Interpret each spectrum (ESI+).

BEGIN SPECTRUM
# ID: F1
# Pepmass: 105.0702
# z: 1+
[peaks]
1) 51.024 ... 1
2) 53.039 ... 4 C4H5+
3) 65.039 ... 1
4) 72.029 ... 1
5) 77.039 ... 7 C6H5+
6) 78.043 ... 1
7) 79.055 ... 29 C6H7+
8) 80.058 ... 2
9) 95.049 ... 9
10) 103.054 ... 17
11) 105.070 ... 100 C8H9+ (precursor)
END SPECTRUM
Ion formula C8H9+; adduct and structure open. (p = 1.00). Elutes at 6.0 min. Energy setting: 40.

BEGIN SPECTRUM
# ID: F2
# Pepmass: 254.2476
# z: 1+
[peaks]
1) 55.055 ... 3 C4H7+
2) 56.050 ... 1 C3H6N+
3) 57.070 ... 8 C4H9+
4) 58.065 ... 3 C3H8N+
5) 67.055 ... 2 C5H7+
6) 68.982 ... 2
7) 69.070 ... 4 C5H9+
8) 70.065 ... 3 C4H8N+
9) 71.086 ... 4 C5H11+
10) 72.081 ... 1 C4H10N+
11) 80.948 ... 1
12) 81.070 ... 2 C6H9+
13) 83.085 ... 4 C6H11+
14) 85.101 ... 1 C6H13+
15) 86.060 ... 12 C4H8NO+
16) 88.022 ... 2
17) 93.070 ... 3 C7H9+
18) 95.085 ... 2 C7H11+
19) 97.101 ... 3 C7H13+
20) 100.076 ... 19 C5H10NO+
21) 116.142 ... 1
22) 121.064 ... 4
23) 121.101 ... 2 C9H13+
24) 135.117 ... 2 C10H15+
25) 145.050 ... 2
26) 154.055 ... 3
27) 162.950 ... 1
28) 165.088 ... 10
29) 180.959 ... 2
30) 190.943 ... 2
31) 205.076 ... 1
32) 208.955 ... 10
33) 219.210 ... 3
34) 231.971 ... 3
35) 237.223 ... 2
36) 254.247 ... 100 C16H32NO+ (precursor)
END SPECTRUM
Ion formula C16H32NO+; adduct and structure open. (p = 0.98). Elutes at 6.0 min. Energy setting: 40.

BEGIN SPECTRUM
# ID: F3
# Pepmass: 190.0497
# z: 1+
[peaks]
1) 65.039 ... 3
2) 68.983 ... 1
3) 69.983 ... 2
4) 70.980 ... 2
5) 86.993 ... 2
6) 87.994 ... 3
7) 88.990 ... 3
8) 93.034 ... 2
9) 105.003 ... 1
10) 106.004 ... 2
11) 107.000 ... 2
12) 121.027 ... 8
13) 148.051 ... 1
14) 149.023 ... 100 C8H5O3+
15) 149.071 ... 2
16) 150.026 ... 2
17) 156.008 ... 2
END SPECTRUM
Ion formula C10H8NO3+; adduct and structure open. (p = 0.99). Elutes at 6.0 min. Energy setting: 40.

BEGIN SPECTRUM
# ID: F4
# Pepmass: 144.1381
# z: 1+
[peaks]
1) 57.034 ... 2 C3H5O+
2) 57.070 ... 22 C4H9+
3) 58.074 ... 1
4) 60.996 ... 5
5) 65.898 ... 1
6) 68.983 ... 3
7) 71.050 ... 3 C4H7O+
8) 74.060 ... 12 C3H8NO+
9) 83.087 ... 1
10) 84.012 ... 2
11) 86.060 ... 2 C4H8NO+
12) 88.076 ... 41 C4H10NO+
13) 98.059 ... 2
14) 102.022 ... 2
15) 102.091 ... 12 C5H12NO+
16) 113.076 ... 2
17) 117.039 ... 3
18) 117.069 ... 3
19) 119.037 ... 2
20) 121.967 ... 3
21) 121.985 ... 2
22) 122.082 ... 3
23) 135.050 ... 2
24) 139.993 ... 2
25) 144.138 ... 100 C8H18NO+ (precursor)
END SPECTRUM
C8H18NO+; most likely C8H17NO as [M+H]+. No structure assigned. (p = 0.98). Elutes at 6.0 min. Energy setting: 40.
Chance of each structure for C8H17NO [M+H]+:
Octanamide, CCCCCCCC(N)=O 0.45
not listed 0.55

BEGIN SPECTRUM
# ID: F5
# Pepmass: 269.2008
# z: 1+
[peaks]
1) 93.058 ... 5
2) 107.060 ... 1
3) 108.068 ... 1
4) 168.081 ... 2
5) 183.091 ... 2
6) 184.099 ... 100 C12H12N2+•
7) 185.106 ... 37
8) 186.110 ... 3
9) 211.122 ... 1
10) 212.125 ... 4
11) 269.200 ... 24 C18H25N2+ (precursor)
END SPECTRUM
Best structure, with high confidence: 6PPD, CC(C)CC(C)Nc1ccc(Nc2ccccc2)cc1 (C18H24N2, [M+H]+). Likely class: Organonitrogen compounds. (p = 0.97). Elutes at 5.9 min. Energy setting: 40.
Chance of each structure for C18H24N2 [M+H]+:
6PPD, CC(C)CC(C)Nc1ccc(Nc2ccccc2)cc1 0.97
not listed 0.03

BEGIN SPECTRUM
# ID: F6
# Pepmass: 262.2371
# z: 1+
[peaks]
1) 57.070 ... 4 C4H9+
2) 58.066 ... 1
3) 70.066 ... 10 C4H8N+
4) 71.086 ... 3 C5H11+
5) 88.076 ... 16 C4H10NO+
6) 102.092 ... 9 C5H12NO+
7) 146.117 ... 1
8) 156.175 ... 1
9) 174.975 ... 1
10) 191.990 ... 1
11) 192.985 ... 1
12) 200.200 ... 42 C12H26NO+
13) 201.204 ... 4
14) 201.974 ... 2
15) 202.970 ... 1
16) 218.983 ... 1
17) 219.985 ... 4
18) 220.981 ... 5
19) 244.228 ... 3 C14H30NO2+
20) 262.237 ... 100 C14H32NO3+ (precursor)
END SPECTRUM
Ion formula C14H32NO3+; adduct and structure open. Likely class: Organonitrogen compounds. (p = 1.00). Elutes at 5.4 min. Energy setting: 40.

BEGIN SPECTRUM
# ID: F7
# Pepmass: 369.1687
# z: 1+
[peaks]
1) 69.034 ... 3
2) 79.055 ... 2
3) 93.070 ... 2
4) 95.049 ... 2
5) 103.055 ... 2
6) 105.070 ... 100 C8H9+
7) 106.073 ... 5
8) 119.049 ... 2
9) 121.065 ... 2
10) 142.078 ... 2
11) 157.101 ... 2
12) 179.107 ... 1
13) 185.096 ... 2
END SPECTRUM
Ion formula C22H25O5+; adduct and structure open. (p = 0.94). Elutes at 6.0 min. Energy setting: 40.
Chance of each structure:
Cc1ccc(C2OC3COC(c4ccc(C)cc4)OC3C(C(O)CO)O2)cc1 as [M+H-H2O]+ 0.30
Cc1ccc(C2OCC3OC4COC(c5ccc(C)cc5)OC4C3O2)cc1 as [M+H]+ (in silico) 0.04
Cc1ccc(C2OCC3OCC4OC(c5ccc(C)cc5)OC4C3O2)cc1 as [M+H]+ (in silico) 0.04
not listed 0.62

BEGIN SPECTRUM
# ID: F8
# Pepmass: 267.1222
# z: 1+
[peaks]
1) 53.039 ... 2
2) 55.019 ... 3
3) 55.055 ... 10 C4H7+
4) 57.034 ... 28 C3H5O+
5) 57.071 ... 2
6) 61.029 ... 21 C2H5O2+
7) 62.982 ... 15
8) 69.034 ... 73 C4H5O+
9) 70.037 ... 3
10) 71.050 ... 3
11) 73.029 ... 7 C3H5O2+
12) 77.039 ... 3
13) 81.034 ... 8 C5H5O+
14) 83.050 ... 19 C5H7O+
15) 85.029 ... 23 C4H5O2+
16) 87.044 ... 4
17) 91.039 ... 14 C3H7O3+
18) 91.055 ... 9 C7H7+
19) 93.070 ... 53 C7H9+
20) 94.074 ... 4
21) 99.045 ... 4 C5H7O2+
22) 105.070 ... 9 C8H9+
23) 111.044 ... 13 C6H7O2+
24) 121.065 ... 100 C8H9O+
25) 122.068 ... 7
26) 129.055 ... 16 C6H9O3+
27) 147.065 ... 15 C6H11O4+
28) 166.066 ... 5
29) 167.074 ... 2
30) 177.089 ... 2
31) 183.092 ... 6
32) 202.920 ... 2
33) 205.078 ... 1
34) 211.123 ... 7
35) 220.982 ... 3
36) 267.123 ... 4 C14H19O5+ (precursor)
END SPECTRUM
Ion formula C14H19O5+; adduct and structure open. (p = 1.00). Elutes at 6.0 min. Energy setting: 40.
Chance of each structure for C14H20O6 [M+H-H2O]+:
Cc1ccc(C2OC(CO)C(O)C(C(O)CO)O2)cc1 0.06
Cc1ccc(C2OCC(O)C(C(O)C(O)CO)O2)cc1 0.06
not listed 0.88

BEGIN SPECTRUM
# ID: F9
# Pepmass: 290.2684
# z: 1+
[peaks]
1) 57.070 ... 5 C4H9+
2) 58.066 ... 1
3) 68.983 ... 1
4) 70.066 ... 11 C4H8N+
5) 71.086 ... 1
6) 85.102 ... 1
7) 88.076 ... 15 C4H10NO+
8) 102.092 ... 9 C5H12NO+
9) 146.117 ... 1
10) 150.111 ... 1
11) 184.206 ... 1
12) 213.017 ... 1
13) 225.944 ... 2
14) 228.178 ... 1
15) 228.232 ... 42 C14H30NO+
16) 229.236 ... 4
17) 267.992 ... 1
18) 272.257 ... 3
19) 290.268 ... 100 C16H36NO3+ (precursor)
END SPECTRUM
Ion formula C16H36NO3+; adduct and structure open. (p = 0.99). Elutes at 5.9 min. Energy setting: 40.

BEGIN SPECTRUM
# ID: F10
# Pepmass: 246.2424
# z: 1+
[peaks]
1) 57.070 ... 5 C4H9+
2) 70.066 ... 7
3) 71.086 ... 1 C5H11+
4) 85.101 ... 1 C6H13+
5) 88.076 ... 11
6) 102.092 ... 3
7) 106.086 ... 6
8) 128.020 ... 1
9) 200.922 ... 1
10) 202.216 ... 1 C12H28NO+
11) 223.939 ... 1
12) 228.232 ... 6 C14H30NO+
13) 229.236 ... 1
14) 246.242 ... 100 C14H32NO2+ (precursor)
END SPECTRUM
Ion formula C14H32NO2+; adduct and structure open. (p = 1.00). Elutes at 5.9 min. Energy setting: 40.

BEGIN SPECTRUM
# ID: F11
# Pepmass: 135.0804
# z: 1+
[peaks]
1) 65.039 ... 1
2) 79.055 ... 6 C6H7+
3) 91.055 ... 27 C7H7+
4) 92.058 ... 3
5) 105.070 ... 16 C8H9+
6) 106.073 ... 2
7) 107.051 ... 1
8) 107.086 ... 100 C8H11+
9) 108.089 ... 10
10) 109.065 ... 10 C7H9O+
11) 119.061 ... 3
12) 135.080 ... 10 C9H11O+ (precursor)
END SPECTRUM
Ion formula C9H11O+; adduct and structure open. Likely class: Benzene and substituted derivatives. May be an in-source fragment. (p = 1.00). Elutes at 6.1 min. Energy setting: 40.

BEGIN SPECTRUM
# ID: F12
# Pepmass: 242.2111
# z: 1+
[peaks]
1) 55.055 ... 32 C4H7+
2) 57.070 ... 28 C4H9+
3) 67.055 ... 45 C5H7+
4) 69.070 ... 30 C5H9+
5) 71.049 ... 20 C4H7O+
6) 72.937 ... 13
7) 81.070 ... 65 C6H9+
8) 83.086 ... 59 C6H11+
9) 88.076 ... 74 C4H10NO+
10) 91.055 ... 27 C7H7+
11) 92.058 ... 13
12) 93.070 ... 34 C7H9+
13) 95.086 ... 100 C7H11+
14) 97.101 ... 33 C7H13+
15) 102.127 ... 14 C6H16N+
16) 105.070 ... 19 C8H9+
17) 109.101 ... 64 C8H13+
18) 109.980 ... 12
19) 121.065 ... 42 C8H9O+
20) 123.117 ... 32 C9H15+
21) 179.054 ... 27
22) 179.178 ... 20
23) 189.163 ... 33 C14H21+
24) 200.091 ... 11
25) 200.930 ... 14
26) 200.974 ... 32
27) 218.984 ... 45
28) 225.184 ... 18 C14H25O2+
END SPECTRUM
Ion formula C14H28NO2+; adduct and structure open. (p = 0.97). Elutes at 6.0 min. Energy setting: 40.

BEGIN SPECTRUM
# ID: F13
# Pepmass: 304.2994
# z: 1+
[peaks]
1) 58.066 ... 26 C3H8N+
2) 65.039 ... 1
3) 91.055 ... 72 C7H7+
4) 92.058 ... 4
5) 212.237 ... 24 C14H30N+
6) 213.240 ... 2
7) 304.299 ... 100 C21H38N+ (precursor)
END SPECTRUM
[M]+ of C21H38N: Benzododecinium, CCCCCCCCCCCC[N+](C)(C)Cc1ccccc1, or an isomer much like it. Likely class: Benzene and substituted derivatives. (p = 0.96). Elutes at 6.1 min. Energy setting: 40.
Chance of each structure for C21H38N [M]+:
Benzododecinium, CCCCCCCCCCCC[N+](C)(C)Cc1ccccc1 0.48
not listed 0.52

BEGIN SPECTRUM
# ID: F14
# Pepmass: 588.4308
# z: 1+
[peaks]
1) 57.034 ... 6 C3H5O+
2) 59.050 ... 41 C3H7O+
3) 73.029 ... 3
4) 81.070 ... 1
5) 85.065 ... 3
6) 87.045 ... 11 C4H7O2+
7) 89.060 ... 100 C4H9O2+
8) 90.063 ... 2
9) 99.080 ... 1
10) 101.060 ... 3
11) 103.075 ... 5 C5H11O2+
12) 112.009 ... 1
13) 115.075 ... 1
14) 117.092 ... 5 C6H13O2+
15) 129.091 ... 2
16) 147.074 ... 2
17) 147.101 ... 61 C7H15O3+
18) 148.106 ... 3
19) 160.042 ... 2
20) 175.132 ... 4
21) 187.132 ... 2
22) 205.143 ... 32 C10H21O4+
23) 206.146 ... 2
24) 217.227 ... 1
25) 263.185 ... 10 C13H27O5+
26) 303.085 ... 1
27) 307.677 ... 1
28) 321.227 ... 3
29) 434.380 ... 1
30) 460.064 ... 1
END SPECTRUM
C28H62NO11+; most likely C28H58O11 as [M+NH4]+. No structure assigned. Likely class: Organooxygen compounds. (p = 0.92). Elutes at 6.0 min. Energy setting: 40.
Chance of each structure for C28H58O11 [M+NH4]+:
CC(CO)OCC(C)OCC(C)OCC(C)OCC(C)OCC(C)OCC(C)OCC(C)OCCOCCO (in silico) 0.19
CC(O)COC(C)COC(C)COC(C)COC(C)COC(C)COC(C)COC(C)COCCOCCO (in silico) 0.03
not listed 0.78

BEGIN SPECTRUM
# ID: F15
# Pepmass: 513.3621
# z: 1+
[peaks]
1) 57.034 ... 3
2) 59.050 ... 36 C3H7O+
3) 73.028 ... 4
4) 87.044 ... 7 C4H7O2+
5) 89.060 ... 100 C4H9O2+
6) 90.062 ... 3
7) 103.076 ... 2
8) 129.091 ... 4
9) 147.101 ... 41 C7H15O3+
10) 181.988 ... 2
11) 205.144 ... 13 C10H21O4+
12) 219.058 ... 2
13) 263.183 ... 2
14) 475.305 ... 3
15) 476.301 ... 3
END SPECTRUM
Ion formula C25H53O10+; adduct and structure open. (p = 0.98). Elutes at 5.9 min. Energy setting: 40.

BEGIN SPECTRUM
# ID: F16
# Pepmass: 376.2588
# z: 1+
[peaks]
1) 57.070 ... 29 C4H9+
2) 58.074 ... 1
3) 125.071 ... 3 C6H9N2O+
4) 126.055 ... 3 C6H8NO2+
5) 191.118 ... 1 C11H15N2O+
6) 208.145 ... 2 C11H18N3O+
7) 209.128 ... 9 C11H17N2O2+
8) 210.115 ... 1
9) 218.128 ... 4 C12H16N3O+
10) 219.111 ... 2
11) 260.151 ... 1
12) 275.175 ... 7
13) 276.178 ... 1
14) 292.201 ... 9 C16H26N3O2+
15) 293.186 ... 8 C16H25N2O3+
16) 294.188 ... 1
17) 302.186 ... 17 C17H24N3O2+
18) 303.189 ... 3
19) 358.246 ... 1
20) 376.259 ... 100 C21H34N3O3+ (precursor)
END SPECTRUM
Ion formula C21H34N3O3+; adduct and structure open. Likely class: Benzene and substituted derivatives. (p = 0.97). Elutes at 6.1 min. Energy setting: 40.

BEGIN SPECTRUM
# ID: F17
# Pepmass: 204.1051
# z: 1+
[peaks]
1) 55.018 ... 6 C3H3O+
2) 55.055 ... 30 C4H7+
3) 57.070 ... 6 C4H9+
4) 58.996 ... 53 C2H3S+
5) 61.011 ... 5 C2H5S+
6) 69.070 ... 5 C5H9+
7) 73.011 ... 15 C3H5S+
8) 74.006 ... 4
9) 76.022 ... 19 C2H6NS+
10) 79.054 ... 8 C6H7+
11) 81.070 ... 54 C6H9+
12) 83.086 ... 11 C6H11+
13) 84.960 ... 8
14) 85.011 ... 4 C4H5S+
15) 86.990 ... 25 C3H3OS+
16) 87.044 ... 5 C4H7O2+
17) 88.039 ... 8 C3H6NO2+
18) 95.085 ... 5 C7H11+
19) 100.113 ... 86 C6H14N+
20) 101.115 ... 4
21) 105.001 ... 17 C3H5O2S+
22) 107.086 ... 4
23) 109.102 ... 3
24) 115.057 ... 17 C6H11S+
25) 118.065 ... 4
26) 120.011 ... 4 C3H6NO2S+
27) 141.073 ... 6 C8H13S+
28) 145.009 ... 5
29) 145.034 ... 8
30) 146.060 ... 12
31) 149.023 ... 30
32) 158.099 ... 37 C8H16NS+
33) 180.962 ... 6
34) 187.079 ... 100 C9H15O2S+
35) 188.073 ... 14 C8H14NO2S+
36) 204.105 ... 70 C9H18NO2S+ (precursor)
END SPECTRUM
C9H18NO2S+; most likely C9H17NO2S as [M+H]+. No structure assigned. Likely class: Carboxylic acids and derivatives. (p = 0.98). Elutes at 4.8 min. Energy setting: 40.
Chance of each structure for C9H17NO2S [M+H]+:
2-pentyl-1,3-thiazolidine-4-carboxylic acid, CCCCCC1NC(C(=O)O)CS1 0.27
2-pentan-2-yl-1,3-thiazolidine-4-carboxylic acid, CCCC(C)C1NC(C(=O)O)CS1 0.12
CC(C)CCC1NC(C(=O)O)CS1 (in silico) 0.04
CCC(C)CC1NC(C(=O)O)CS1 (in silico) 0.03
not listed 0.54

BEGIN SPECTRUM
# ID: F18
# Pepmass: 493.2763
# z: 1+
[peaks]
1) 73.029 ... 4 C3H5O2+
2) 89.060 ... 4 C4H9O2+
3) 133.086 ... 2 C6H13O3+
4) 201.141 ... 2
5) 272.894 ... 2
6) 493.277 ... 100 C22H46KO9+ (precursor)
END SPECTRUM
C22H46KO9+; most likely C22H46O9 as [M+K]+. No structure assigned. Likely class: Organooxygen compounds. This ion alone may not settle the call. (p = 0.92). Elutes at 5.8 min. Energy setting: 40.

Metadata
Sample origin: Homo sapiens
Mass spectrometer: Thermo Q Exactive HF-X Orbitrap
Sample metadata: strain: SNU-668 Erastin-resistant; genotype: ESRP1 knockdown (shRNA); material: gastric cancer cells; method: positive ion mode; sample source: siESRP1_3; treatment: Knockout
Dataset: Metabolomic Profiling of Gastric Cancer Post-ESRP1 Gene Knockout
